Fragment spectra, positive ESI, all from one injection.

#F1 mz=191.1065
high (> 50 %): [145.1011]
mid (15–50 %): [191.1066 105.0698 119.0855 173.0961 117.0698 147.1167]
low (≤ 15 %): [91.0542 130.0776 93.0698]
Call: Composition C12H15O2+; not identified further. (p = 1.00). RT 6.0 min.
Annotated peaks: 191.1066: C12H15O2+ (precursor); 173.0961: C12H13O+ loss of H2O; 147.1167: C11H15+ loss of CO2; 145.1011: C11H13+ loss of CH2O2; 119.0855: C9H11+ loss of C3H4O2; 117.0698: C9H9+ loss of C3H6O2; 105.0698: C8H9+ loss of C4H6O2; 93.0698: C7H9+ loss of C5H6O2; 91.0542: C7H7+

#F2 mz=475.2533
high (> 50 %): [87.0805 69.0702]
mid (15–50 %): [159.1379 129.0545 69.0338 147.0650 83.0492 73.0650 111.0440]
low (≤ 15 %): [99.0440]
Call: Composition C23H39O10+; not identified further. Class: Peptidomimetics. (p = 0.97). RT 6.4 min.
Annotated peaks: 159.1379: C9H19O2+; 147.0650: C6H11O4+; 129.0545: C6H9O3+; 111.0440: C6H7O2+; 99.0440: C5H7O2+; 87.0805: C5H11O+; 83.0492: C5H7O+; 73.0650: C4H9O+; 69.0702: C5H9+; 69.0338: C4H5O+

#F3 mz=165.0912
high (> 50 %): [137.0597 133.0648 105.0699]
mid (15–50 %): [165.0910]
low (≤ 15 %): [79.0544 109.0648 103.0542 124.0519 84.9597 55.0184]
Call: Composition C10H13O2+; not identified further. Class: Phenols. (p = 1.00). RT 6.2 min.
Annotated peaks: 165.0910: C10H13O2+ (precursor); 137.0597: C8H9O2+ loss of C2H4; 133.0648: C9H9O+ loss of CH4O; 105.0699: C8H9+ loss of C2H4O2; 79.0544: C6H7+ loss of C4H6O2

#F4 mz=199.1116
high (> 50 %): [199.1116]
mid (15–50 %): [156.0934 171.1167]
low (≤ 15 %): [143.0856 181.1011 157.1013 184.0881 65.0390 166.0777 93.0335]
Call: Composition C14H15O+; not identified further. (p = 1.00). RT 6.8 min.
Annotated peaks: 199.1116: C14H15O+ (precursor); 184.0881: C13H12O+•; 181.1011: C14H13+ loss of H2O; 171.1167: C13H15+ loss of CO; 166.0777: C13H10+•; 157.1013: C12H13+ loss of C2H2O; 156.0934: C12H12+•; 143.0856: C11H11+ loss of C3H4O; 93.0335: C6H5O+; 65.0390: C5H5+

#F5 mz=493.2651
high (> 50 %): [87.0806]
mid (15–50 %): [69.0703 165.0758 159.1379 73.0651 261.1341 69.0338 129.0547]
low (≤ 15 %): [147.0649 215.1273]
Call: Composition C23H41O11+; not identified further. Class: Peptidomimetics. (p = 1.00). RT 5.9 min.
Annotated peaks: 261.1341: C12H21O6+; 215.1273: C11H19O4+; 165.0758: C6H13O5+; 159.1379: C9H19O2+; 147.0649: C6H11O4+; 129.0547: C6H9O3+; 87.0806: C5H11O+; 73.0651: C4H9O+; 69.0703: C5H9+; 69.0338: C4H5O+
Ranked candidates for C23H42O12 [M+H-H2O]+: CCC(C)C(O)C(=O)OC(C(=O)OC(C(=O)OCC(O)C(O)C(O)C(O)CO)C(C)CC)C(C)C (0.21); something else (0.79)

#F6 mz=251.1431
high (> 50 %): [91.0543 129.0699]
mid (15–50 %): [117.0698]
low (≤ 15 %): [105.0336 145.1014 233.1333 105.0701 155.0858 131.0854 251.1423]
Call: Composition C18H19O+; not identified further. (p = 1.00). RT 7.0 min.
Annotated peaks: 251.1423: C18H19O+ (precursor); 233.1333: C18H17+ loss of H2O; 155.0858: C12H11+ loss of C6H8O; 145.1014: C11H13+; 131.0854: C10H11+; 129.0699: C10H9+; 117.0698: C9H9+; 105.0701: C8H9+; 105.0336: C7H5O+; 91.0543: C7H7+

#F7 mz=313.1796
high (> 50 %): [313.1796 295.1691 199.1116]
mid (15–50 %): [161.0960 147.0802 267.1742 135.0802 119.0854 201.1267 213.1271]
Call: Composition C20H25O3+; not identified further. (p = 1.00). RT 6.6 min.
Annotated peaks: 313.1796: C20H25O3+ (precursor); 295.1691: C20H23O2+ loss of H2O; 267.1742: C19H23O+ loss of CH2O2; 213.1271: C15H17O+; 201.1267: C14H17O+; 199.1116: C14H15O+; 161.0960: C11H13O+; 147.0802: C10H11O+; 135.0802: C9H11O+; 119.0854: C9H11+

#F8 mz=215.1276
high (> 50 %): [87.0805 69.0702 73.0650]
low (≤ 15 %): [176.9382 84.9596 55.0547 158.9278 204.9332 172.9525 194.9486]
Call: Composition C11H19O4+; not identified further. (p = 0.98). RT 6.5 min.
Annotated peaks: 87.0805: C5H11O+; 73.0650: C4H9O+; 69.0702: C5H9+; 55.0547: C4H7+

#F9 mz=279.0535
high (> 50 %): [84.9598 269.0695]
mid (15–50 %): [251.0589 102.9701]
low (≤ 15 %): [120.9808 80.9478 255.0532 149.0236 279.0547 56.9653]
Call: Not annotated. RT 6.1 min.

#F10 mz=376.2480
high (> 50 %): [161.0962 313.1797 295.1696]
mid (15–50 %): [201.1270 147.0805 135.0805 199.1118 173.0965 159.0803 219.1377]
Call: Composition C22H34NO4+; not identified further. (p = 0.94). RT 6.9 min.
Annotated peaks: 313.1797: C20H25O3+ loss of C2H9NO; 295.1696: C20H23O2+ loss of C2H11NO2; 219.1377: C14H19O2+; 201.1270: C14H17O+; 199.1118: C14H15O+; 173.0965: C12H13O+; 161.0962: C11H13O+; 159.0803: C11H11O+; 147.0805: C10H11O+; 135.0805: C9H11O+

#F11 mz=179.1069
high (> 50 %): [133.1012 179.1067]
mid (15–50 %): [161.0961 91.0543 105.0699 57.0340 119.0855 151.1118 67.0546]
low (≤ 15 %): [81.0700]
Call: Composition C11H15O2+; not identified further. (p = 1.00). RT 7.2 min.
Annotated peaks: 179.1067: C11H15O2+ (precursor); 161.0961: C11H13O+ loss of H2O; 151.1118: C10H15O+ loss of CO; 133.1012: C10H13+ loss of CH2O2; 119.0855: C9H11+ loss of C2H4O2; 105.0699: C8H9+ loss of C3H6O2; 91.0543: C7H7+ loss of C4H8O2; 81.0700: C6H9+ loss of C5H6O2; 67.0546: C5H7+; 57.0340: C3H5O+

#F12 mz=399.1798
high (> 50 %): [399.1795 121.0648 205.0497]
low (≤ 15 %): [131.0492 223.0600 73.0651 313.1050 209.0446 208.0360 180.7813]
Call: Level 4: C23H27O6+. RT 6.9 min.
Annotated peaks: 399.1795: C23H27O6+ (precursor); 223.0600: C11H11O5+; 209.0446: C10H9O5+; 205.0497: C11H9O4+; 131.0492: C9H7O+; 121.0648: C8H9O+; 73.0651: C4H9O+

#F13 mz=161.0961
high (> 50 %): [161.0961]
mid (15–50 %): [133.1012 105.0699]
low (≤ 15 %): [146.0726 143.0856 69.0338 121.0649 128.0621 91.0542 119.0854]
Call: Composition C11H13O+; not identified further. (p = 1.00). RT 6.8 min.
Annotated peaks: 161.0961: C11H13O+ (precursor); 146.0726: C10H10O+•; 143.0856: C11H11+ loss of H2O; 133.1012: C10H13+ loss of CO; 128.0621: C10H8+•; 121.0649: C8H9O+ loss of C3H4; 119.0854: C9H11+ loss of C2H2O; 105.0699: C8H9+ loss of C3H4O; 91.0542: C7H7+ loss of C4H6O; 69.0338: C4H5O+ loss of C7H8

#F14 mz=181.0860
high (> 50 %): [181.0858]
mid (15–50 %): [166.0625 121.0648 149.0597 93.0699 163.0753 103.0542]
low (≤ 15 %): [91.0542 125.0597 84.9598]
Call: Composition C10H13O3+; not identified further. (p = 1.00). RT 5.6 min.
Annotated peaks: 181.0858: C10H13O3+ (precursor); 166.0625: C9H10O3+•; 163.0753: C10H11O2+ loss of H2O; 149.0597: C9H9O2+ loss of CH4O; 125.0597: C7H9O2+ loss of C3H4O; 121.0648: C8H9O+ loss of C2H4O2; 103.0542: C8H7+ loss of C2H6O3; 93.0699: C7H9+ loss of C3H4O3; 91.0542: C7H7+ loss of C3H6O3
Ranked candidates for C10H14O4 [M+H-H2O]+: 1-(4-hydroxy-3,5-dimethoxyphenyl)ethanol, COc1cc(C(C)O)cc(OC)c1O (0.18); 4-(2-hydroxyethyl)-2,6-dimethoxyphenol, COc1cc(CCO)cc(OC)c1O (0.04); something else (0.78)

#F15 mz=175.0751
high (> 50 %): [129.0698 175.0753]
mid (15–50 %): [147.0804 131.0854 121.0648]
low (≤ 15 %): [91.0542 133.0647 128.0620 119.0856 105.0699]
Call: Composition C11H11O2+; not identified further. (p = 1.00). RT 6.0 min.
Annotated peaks: 175.0753: C11H11O2+ (precursor); 147.0804: C10H11O+ loss of CO; 133.0647: C9H9O+ loss of C2H2O; 131.0854: C10H11+ loss of CO2; 129.0698: C10H9+ loss of CH2O2; 121.0648: C8H9O+ loss of C3H2O; 119.0856: C9H11+ loss of C2O2; 105.0699: C8H9+ loss of C3H2O2; 91.0542: C7H7+ loss of C4H4O2

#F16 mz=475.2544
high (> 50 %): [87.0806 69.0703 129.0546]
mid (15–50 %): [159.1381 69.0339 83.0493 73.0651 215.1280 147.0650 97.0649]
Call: Composition C23H39O10+; not identified further. Class: Peptidomimetics. (p = 0.97). RT 5.9 min.
Annotated peaks: 215.1280: C11H19O4+; 159.1381: C9H19O2+; 147.0650: C6H11O4+; 129.0546: C6H9O3+; 97.0649: C6H9O+; 87.0806: C5H11O+; 83.0493: C5H7O+; 73.0651: C4H9O+; 69.0703: C5H9+; 69.0339: C4H5O+
Ranked candidates for C23H42O12 [M+H-2H2O]+: CCC(C)C(O)C(=O)OC(C(=O)OC(C(=O)OCC(O)C(O)C(O)C(O)CO)C(C)CC)C(C)C (0.21); CCC(C)C(O)C(=O)OC(C(=O)OC(C(=O)OCC(O)C(O)C(O)C(O)CO)C(C)C)C(C)CC (in silico) (0.03); something else (0.76)

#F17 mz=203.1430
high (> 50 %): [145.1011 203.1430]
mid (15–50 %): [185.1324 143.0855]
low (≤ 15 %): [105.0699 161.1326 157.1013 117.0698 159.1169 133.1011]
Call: Composition C14H19O+; not identified further. (p = 1.00). RT 6.0 min.
Annotated peaks: 203.1430: C14H19O+ (precursor); 185.1324: C14H17+ loss of H2O; 161.1326: C12H17+ loss of C2H2O; 159.1169: C12H15+ loss of C2H4O; 157.1013: C12H13+ loss of C2H6O; 145.1011: C11H13+ loss of C3H6O; 143.0855: C11H11+ loss of C3H8O; 133.1011: C10H13+ loss of C4H6O; 117.0698: C9H9+ loss of C5H10O; 105.0699: C8H9+ loss of C6H10O

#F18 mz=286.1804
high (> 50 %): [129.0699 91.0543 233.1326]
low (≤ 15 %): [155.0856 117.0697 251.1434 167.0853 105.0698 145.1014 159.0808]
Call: Composition C18H24NO2+; not identified further. (p = 1.00). RT 7.0 min.
Annotated peaks: 251.1434: C18H19O+ loss of H2O + NH3; 233.1326: C18H17+ loss of 2 H2O + NH3; 167.0853: C13H11+; 155.0856: C12H11+; 145.1014: C11H13+; 129.0699: C10H9+; 117.0697: C9H9+; 105.0698: C8H9+; 91.0543: C7H7+
Ranked candidates for C18H20O2 [M+NH4]+: 3,6-diphenylcyclohexane-1,2-diol, OC1C(c2ccccc2)CCC(c2ccccc2)C1O (0.19); something else (0.81)

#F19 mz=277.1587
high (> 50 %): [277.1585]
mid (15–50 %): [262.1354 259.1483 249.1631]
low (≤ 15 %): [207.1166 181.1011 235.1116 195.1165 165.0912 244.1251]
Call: Composition C20H21O+; not identified further. (p = 0.99). RT 6.9 min.
Annotated peaks: 277.1585: C20H21O+ (precursor); 262.1354: C19H18O+•; 259.1483: C20H19+ loss of H2O; 249.1631: C19H21+ loss of CO; 244.1251: C19H16+•; 235.1116: C17H15O+ loss of C3H6; 207.1166: C16H15+ loss of C4H6O; 195.1165: C15H15+ loss of C5H6O; 181.1011: C14H13+ loss of C6H8O

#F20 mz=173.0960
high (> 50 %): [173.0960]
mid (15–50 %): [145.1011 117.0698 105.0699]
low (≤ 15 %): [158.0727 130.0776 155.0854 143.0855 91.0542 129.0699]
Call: Composition C12H13O+; not identified further. (p = 1.00). RT 6.0 min.
Annotated peaks: 173.0960: C12H13O+ (precursor); 158.0727: C11H10O+•; 155.0854: C12H11+ loss of H2O; 145.1011: C11H13+ loss of CO; 143.0855: C11H11+ loss of CH2O; 130.0776: C10H10+•; 129.0699: C10H9+ loss of C2H4O; 117.0698: C9H9+ loss of C3H4O; 105.0699: C8H9+ loss of C4H4O; 91.0542: C7H7+ loss of C5H6O

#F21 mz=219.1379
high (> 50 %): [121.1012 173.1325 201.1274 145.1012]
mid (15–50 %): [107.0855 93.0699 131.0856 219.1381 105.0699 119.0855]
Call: Composition C14H19O2+; not identified further. (p = 1.00). RT 6.8 min.
Annotated peaks: 219.1381: C14H19O2+ (precursor); 201.1274: C14H17O+ loss of H2O; 173.1325: C13H17+ loss of CH2O2; 145.1012: C11H13+ loss of C3H6O2; 131.0856: C10H11+ loss of C4H8O2; 121.1012: C9H13+ loss of C5H6O2; 119.0855: C9H11+; 107.0855: C8H11+; 105.0699: C8H9+; 93.0699: C7H9+

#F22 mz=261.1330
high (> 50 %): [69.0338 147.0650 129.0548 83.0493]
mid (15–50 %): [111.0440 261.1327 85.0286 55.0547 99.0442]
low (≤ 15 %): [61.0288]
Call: Composition C12H21O6+; not identified further. (p = 1.00). RT 6.5 min.
Annotated peaks: 261.1327: C12H21O6+ (precursor); 147.0650: C6H11O4+; 129.0548: C6H9O3+; 111.0440: C6H7O2+; 99.0442: C5H7O2+; 85.0286: C4H5O2+; 83.0493: C5H7O+; 69.0338: C4H5O+; 61.0288: C2H5O2+; 55.0547: C4H7+

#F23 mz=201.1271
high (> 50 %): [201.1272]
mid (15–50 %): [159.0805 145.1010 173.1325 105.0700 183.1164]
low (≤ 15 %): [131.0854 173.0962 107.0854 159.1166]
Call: Composition C14H17O+; not identified further. (p = 0.99). RT 6.8 min.
Annotated peaks: 201.1272: C14H17O+ (precursor); 183.1164: C14H15+ loss of H2O; 173.1325: C13H17+ loss of CO; 173.0962: C12H13O+ loss of C2H4; 159.1166: C12H15+ loss of C2H2O; 159.0805: C11H11O+ loss of C3H6; 145.1010: C11H13+ loss of C3H4O; 131.0854: C10H11+ loss of C4H6O; 107.0854: C8H11+ loss of C6H6O; 105.0700: C8H9+ loss of C6H8O

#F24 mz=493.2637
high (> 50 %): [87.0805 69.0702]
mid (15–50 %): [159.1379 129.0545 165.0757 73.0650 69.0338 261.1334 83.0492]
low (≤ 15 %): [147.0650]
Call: Composition C23H41O11+; not identified further. Class: Peptidomimetics. (p = 1.00). RT 6.5 min.
Annotated peaks: 261.1334: C12H21O6+; 165.0757: C6H13O5+; 159.1379: C9H19O2+; 147.0650: C6H11O4+; 129.0545: C6H9O3+; 87.0805: C5H11O+; 83.0492: C5H7O+; 73.0650: C4H9O+; 69.0702: C5H9+; 69.0338: C4H5O+

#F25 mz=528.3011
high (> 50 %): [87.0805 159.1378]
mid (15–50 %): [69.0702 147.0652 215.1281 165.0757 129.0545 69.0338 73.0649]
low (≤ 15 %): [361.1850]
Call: Ion C23H46NO12+, likely [M+NH4]+ of C23H42O12; structure open. Class: Peptidomimetics. (p = 1.00). RT 6.5 min.
Annotated peaks: 215.1281: C11H19O4+; 165.0757: C6H13O5+; 159.1378: C9H19O2+; 147.0652: C6H11O4+; 129.0545: C6H9O3+; 87.0805: C5H11O+; 73.0649: C4H9O+; 69.0702: C5H9+; 69.0338: C4H5O+
Ranked candidates for C23H42O12 [M+NH4]+: CCC(C)C(O)C(=O)OC(C(=O)OC(C(=O)OCC(O)C(O)C(O)C(O)CO)C(C)CC)C(C)C (0.17); something else (0.83)

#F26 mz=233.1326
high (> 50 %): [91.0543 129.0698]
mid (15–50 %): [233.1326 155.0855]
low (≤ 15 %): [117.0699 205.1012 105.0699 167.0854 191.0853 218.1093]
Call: Composition C18H17+; not identified further. (p = 1.00). RT 7.0 min.
Annotated peaks: 233.1326: C18H17+ (precursor); 205.1012: C16H13+ loss of C2H4; 155.0855: C12H11+ loss of C6H6; 129.0698: C10H9+; 117.0699: C9H9+; 105.0699: C8H9+; 91.0543: C7H7+

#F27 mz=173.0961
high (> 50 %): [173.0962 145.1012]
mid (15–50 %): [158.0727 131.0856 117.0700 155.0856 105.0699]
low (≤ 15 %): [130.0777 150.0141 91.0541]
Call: Composition C12H13O+; not identified further. (p = 1.00). RT 6.9 min.
Annotated peaks: 173.0962: C12H13O+ (precursor); 158.0727: C11H10O+•; 155.0856: C12H11+ loss of H2O; 145.1012: C11H13+ loss of CO; 131.0856: C10H11+ loss of C2H2O; 130.0777: C10H10+•; 117.0700: C9H9+ loss of C3H4O; 105.0699: C8H9+ loss of C4H4O; 91.0541: C7H7+ loss of C5H6O

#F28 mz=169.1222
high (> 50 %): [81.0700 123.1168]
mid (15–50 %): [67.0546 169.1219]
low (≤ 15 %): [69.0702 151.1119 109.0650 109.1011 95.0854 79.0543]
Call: Composition C10H17O2+; not identified further. (p = 1.00). RT 6.7 min.
Annotated peaks: 169.1219: C10H17O2+ (precursor); 151.1119: C10H15O+ loss of H2O; 123.1168: C9H15+ loss of CH2O2; 109.1011: C8H13+ loss of C2H4O2; 109.0650: C7H9O+ loss of C3H8O; 95.0854: C7H11+ loss of C3H6O2; 81.0700: C6H9+ loss of C4H8O2; 79.0543: C6H7+ loss of C4H10O2; 69.0702: C5H9+; 67.0546: C5H7+

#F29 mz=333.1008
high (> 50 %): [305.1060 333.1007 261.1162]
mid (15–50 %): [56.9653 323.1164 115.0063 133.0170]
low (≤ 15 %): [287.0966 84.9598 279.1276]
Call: Unassigned. RT 6.0 min.

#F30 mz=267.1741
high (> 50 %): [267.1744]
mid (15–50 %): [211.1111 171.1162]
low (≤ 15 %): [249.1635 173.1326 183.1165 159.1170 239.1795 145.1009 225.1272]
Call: Composition C19H23O+; not identified further. (p = 0.99). RT 6.8 min.
Annotated peaks: 267.1744: C19H23O+ (precursor); 249.1635: C19H21+ loss of H2O; 239.1795: C18H23+ loss of CO; 225.1272: C16H17O+ loss of C3H6; 211.1111: C15H15O+ loss of C4H8; 183.1165: C14H15+ loss of C5H8O; 173.1326: C13H17+ loss of C6H6O; 171.1162: C13H15+ loss of C6H8O; 159.1170: C12H15+; 145.1009: C11H13+
Ranked candidates for C19H24O2 [M+H-H2O]+: CC12C=CC(O)CC1CCC1=C2CCC2(C)C(=O)C=CC12 (0.06); Methyltrienolone, CC1(O)CCC2C3CCC4=CC(=O)CCC4=C3C=CC21C (0.03); C=C1CCCC(C)=C1C=CC(C)=CC=CC(C)=CC(=O)O (0.03); something else (0.88)

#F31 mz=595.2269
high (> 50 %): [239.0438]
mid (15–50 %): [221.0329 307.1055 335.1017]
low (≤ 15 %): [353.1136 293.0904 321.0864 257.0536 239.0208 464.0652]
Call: No annotation. RT 6.5 min.

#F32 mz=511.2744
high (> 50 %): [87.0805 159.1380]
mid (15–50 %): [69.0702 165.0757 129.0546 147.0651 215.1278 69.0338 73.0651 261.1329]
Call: Ion C23H43O12+, likely [M+H]+ of C23H42O12; structure open. Class: Peptidomimetics. (p = 0.98). RT 6.5 min.
Annotated peaks: 261.1329: C12H21O6+; 215.1278: C11H19O4+; 165.0757: C6H13O5+; 159.1380: C9H19O2+; 147.0651: C6H11O4+; 129.0546: C6H9O3+; 87.0805: C5H11O+; 73.0651: C4H9O+; 69.0702: C5H9+; 69.0338: C4H5O+

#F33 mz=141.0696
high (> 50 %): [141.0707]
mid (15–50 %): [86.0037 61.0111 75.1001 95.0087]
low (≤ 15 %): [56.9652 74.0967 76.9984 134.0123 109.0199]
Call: No confident match or formula. RT 6.0 min.

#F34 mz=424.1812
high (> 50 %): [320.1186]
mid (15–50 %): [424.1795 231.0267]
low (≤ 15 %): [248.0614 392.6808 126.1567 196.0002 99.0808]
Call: No confident match or formula. RT 7.0 min.

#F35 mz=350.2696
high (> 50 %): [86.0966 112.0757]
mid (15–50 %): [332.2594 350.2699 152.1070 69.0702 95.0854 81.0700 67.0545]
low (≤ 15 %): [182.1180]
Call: Composition C21H36NO3+; not identified further. (p = 0.99). RT 7.2 min.
Annotated peaks: 350.2699: C21H36NO3+ (precursor); 332.2594: C21H34NO2+ loss of H2O; 182.1180: C10H16NO2+; 152.1070: C9H14NO+; 112.0757: C6H10NO+; 95.0854: C7H11+; 86.0966: C5H12N+; 81.0700: C6H9+; 69.0702: C5H9+; 67.0545: C5H7+

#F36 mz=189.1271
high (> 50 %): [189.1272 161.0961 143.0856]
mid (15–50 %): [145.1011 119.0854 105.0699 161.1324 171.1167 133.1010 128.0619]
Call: Composition C13H17O+; not identified further. (p = 1.00). RT 6.0 min.
Annotated peaks: 189.1272: C13H17O+ (precursor); 171.1167: C13H15+ loss of H2O; 161.1324: C12H17+ loss of CO; 161.0961: C11H13O+ loss of C2H4; 145.1011: C11H13+ loss of C2H4O; 143.0856: C11H11+ loss of C2H6O; 133.1010: C10H13+ loss of C3H4O; 128.0619: C10H8+•; 119.0854: C9H11+ loss of C4H6O; 105.0699: C8H9+ loss of C5H8O

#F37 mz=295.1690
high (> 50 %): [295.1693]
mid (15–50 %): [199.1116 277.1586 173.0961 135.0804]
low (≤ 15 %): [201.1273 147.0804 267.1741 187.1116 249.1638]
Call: Composition C20H23O2+; not identified further. (p = 1.00). RT 6.9 min.
Annotated peaks: 295.1693: C20H23O2+ (precursor); 277.1586: C20H21O+ loss of H2O; 267.1741: C19H23O+ loss of CO; 249.1638: C19H21+ loss of CH2O2; 201.1273: C14H17O+ loss of C6H6O; 199.1116: C14H15O+ loss of C6H8O; 187.1116: C13H15O+; 173.0961: C12H13O+; 147.0804: C10H11O+; 135.0804: C9H11O+

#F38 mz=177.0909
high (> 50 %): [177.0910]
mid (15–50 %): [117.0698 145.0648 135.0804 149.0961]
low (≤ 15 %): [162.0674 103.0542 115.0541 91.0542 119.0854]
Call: Composition C11H13O2+; not identified further. (p = 1.00). RT 6.0 min.
Annotated peaks: 177.0910: C11H13O2+ (precursor); 162.0674: C10H10O2+•; 149.0961: C10H13O+ loss of CO; 145.0648: C10H9O+ loss of CH4O; 135.0804: C9H11O+ loss of C2H2O; 119.0854: C9H11+ loss of C2H2O2; 117.0698: C9H9+ loss of C2H4O2; 115.0541: C9H7+ loss of C2H6O2; 103.0542: C8H7+ loss of C3H6O2; 91.0542: C7H7+ loss of C4H6O2

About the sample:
Acquired on: Q Exactive
Preparation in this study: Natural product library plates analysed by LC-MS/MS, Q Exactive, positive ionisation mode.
Material: natural product library plate
Method: Q Exactive, positive mode
Data set: NIH NPAC ACONN Natural Products - Q-Exactive - Positive
